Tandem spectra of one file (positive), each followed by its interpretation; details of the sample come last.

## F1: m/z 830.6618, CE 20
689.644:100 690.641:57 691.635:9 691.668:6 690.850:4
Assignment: PE 42:1, C47H92NO8P, [M+H]+; phosphatidylethanolamine by its class-specific fragments. Retention time: 6.3 min.
Peaks:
- m/z 691.635 C41H88O5P+
- m/z 690.641 C44H84NO4+
- m/z 689.644 C45H85O4+

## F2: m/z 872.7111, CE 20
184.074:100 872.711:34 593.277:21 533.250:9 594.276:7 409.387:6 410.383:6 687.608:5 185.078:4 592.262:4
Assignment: PC 42:1, C50H98NO8P, [M+H]+; phosphatidylcholine by its class-specific fragments. Retention time: 6.6 min.
Peaks:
- m/z 872.711 C50H99NO8P+ (precursor)
- m/z 687.608 C41H84O5P+
- m/z 184.074 C5H15NO4P+

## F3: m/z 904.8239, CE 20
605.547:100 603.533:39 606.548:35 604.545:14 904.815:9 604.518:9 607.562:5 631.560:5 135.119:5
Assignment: The ion is C57H110NO6+. Class: Glycerolipids. Estimated probability 1.00. Retention time: 9.4 min.
Peaks:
- m/z 607.562 C39H75O4+
- m/z 605.547 C39H73O4+
- m/z 603.533 C39H71O4+

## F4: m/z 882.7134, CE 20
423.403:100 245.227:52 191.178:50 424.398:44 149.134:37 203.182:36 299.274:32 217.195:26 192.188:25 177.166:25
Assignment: No annotation. Retention time: 6.1 min.

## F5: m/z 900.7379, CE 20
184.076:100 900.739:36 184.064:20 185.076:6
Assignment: [M+H]+ of PC 44:1, C52H102NO8P. Estimated probability 0.90. Retention time: 7.2 min.
Peaks:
- m/z 900.739 C52H103NO8P+ (precursor)
- m/z 184.076 C12H10NO+

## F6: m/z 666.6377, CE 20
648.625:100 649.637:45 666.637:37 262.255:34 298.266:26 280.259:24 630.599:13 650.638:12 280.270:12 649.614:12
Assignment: [M+H]+ of Cer 42:1;O3, C42H83NO4. Estimated probability 0.90. Retention time: 5.9 min.
Peaks:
- m/z 666.637 C42H84NO4+ (precursor)
- m/z 649.614 C42H81O4+
- m/z 648.625 C42H82NO3+
- m/z 262.255 C18H32N+

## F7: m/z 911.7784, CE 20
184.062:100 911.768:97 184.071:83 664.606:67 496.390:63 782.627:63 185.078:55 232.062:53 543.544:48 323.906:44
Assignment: Unknown. Retention time: 8.0 min.

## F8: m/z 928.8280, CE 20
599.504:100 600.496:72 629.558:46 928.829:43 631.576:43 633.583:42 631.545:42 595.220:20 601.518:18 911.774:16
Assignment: The ion is C59H110NO6+. Class: Glycerolipids. Estimated probability 0.97. Retention time: 9.2 min.
Peaks:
- m/z 928.829 C59H110NO6+ (precursor)
- m/z 633.583 C41H77O4+
- m/z 601.518 C39H69O4+
- m/z 600.496 C38H66NO4+
- m/z 599.504 C39H67O4+

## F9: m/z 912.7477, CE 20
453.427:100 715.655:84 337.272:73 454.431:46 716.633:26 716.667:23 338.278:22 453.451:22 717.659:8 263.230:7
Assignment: Precursor ion composition C53H102NO10+; no structure assigned. Retention time: 6.7 min.
Peaks:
- m/z 716.667 C50H86NO+
- m/z 715.655 C47H87O4+
- m/z 453.427 C29H57O3+
- m/z 337.272 C21H37O3+

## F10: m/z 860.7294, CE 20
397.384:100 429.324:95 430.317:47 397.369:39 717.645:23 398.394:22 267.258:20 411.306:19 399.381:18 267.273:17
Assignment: The ion is C53H98NO7+. Class: Steroids and steroid derivatives. Estimated probability 0.93. Retention time: 6.7 min.
Peaks:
- m/z 430.317 C23H44NO6+
- m/z 411.306 C31H39+
- m/z 399.381 C25H51O3+
- m/z 397.384 C29H49+
- m/z 397.369 C25H49O3+

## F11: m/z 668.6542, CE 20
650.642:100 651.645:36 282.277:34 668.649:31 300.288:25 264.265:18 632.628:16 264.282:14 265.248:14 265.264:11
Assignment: Likely formula C42H85NO4 ([M+H]+, ion C42H86NO4+). Class: Sphingolipids. Estimated probability 0.95. Retention time: 6.1 min.
Peaks:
- m/z 668.649 C42H86NO4+ (precursor)
- m/z 650.642 C42H84NO3+
- m/z 300.288 C18H38NO2+
- m/z 282.277 C18H36NO+

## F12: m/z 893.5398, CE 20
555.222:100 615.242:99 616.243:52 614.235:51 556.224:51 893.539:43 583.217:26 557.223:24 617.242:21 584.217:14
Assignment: Unknown. Retention time: 5.3 min.

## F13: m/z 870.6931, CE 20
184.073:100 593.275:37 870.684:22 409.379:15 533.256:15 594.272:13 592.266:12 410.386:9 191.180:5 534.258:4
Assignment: phosphatidylcholine; PC 42:2; C50H96NO8P; [M+H]+. Retention time: 6.5 min.
Peaks:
- m/z 191.180 C14H23+
- m/z 184.073 C5H15NO4P+

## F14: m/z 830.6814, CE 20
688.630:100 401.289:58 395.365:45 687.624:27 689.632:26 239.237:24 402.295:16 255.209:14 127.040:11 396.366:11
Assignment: The ion is C51H92NO7+. Estimated probability 0.95. Retention time: 6.1 min.
Peaks:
- m/z 688.630 C44H82NO4+
- m/z 687.624 C45H83O4+
- m/z 401.289 C22H41O6+
- m/z 395.365 C29H47+
- m/z 255.209 C19H27+
- m/z 239.237 C16H31O+

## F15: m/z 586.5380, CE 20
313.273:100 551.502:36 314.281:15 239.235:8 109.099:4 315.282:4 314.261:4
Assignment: Fragments are those of a diacylglycerol. Mass fits DG 16:0_16:0, C35H68O5, as [M+NH4]+. Retention time: 5.3 min.
Peaks:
- m/z 551.502 C35H67O4+
- m/z 313.273 C19H37O3+

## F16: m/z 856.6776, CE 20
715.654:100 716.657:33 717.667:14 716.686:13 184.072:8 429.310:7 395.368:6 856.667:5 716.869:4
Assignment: The ion is C49H95NO8P+. Class: Glycerophospholipids. Estimated probability 0.99. Retention time: 6.5 min.
Peaks:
- m/z 429.310 C24H46O4P+
- m/z 395.368 C29H47+
- m/z 184.072 C5H15NO4P+

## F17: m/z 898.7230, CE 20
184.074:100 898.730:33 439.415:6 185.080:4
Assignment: phosphatidylcholine; PC 44:2; C52H100NO8P; [M+H]+. Only the total of carbons and double bonds is known. Retention time: 6.8 min.
Peaks:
- m/z 898.730 C52H101NO8P+ (precursor)
- m/z 439.415 C28H55O3+
- m/z 184.074 C5H15NO4P+

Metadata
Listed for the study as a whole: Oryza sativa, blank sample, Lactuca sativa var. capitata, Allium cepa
Instrument: Waters Xevo G2 Q-Tof
Run details: organism: Basella alba; tissue: leaf, stem; growth med: soil (promix and vermiculite)
Study: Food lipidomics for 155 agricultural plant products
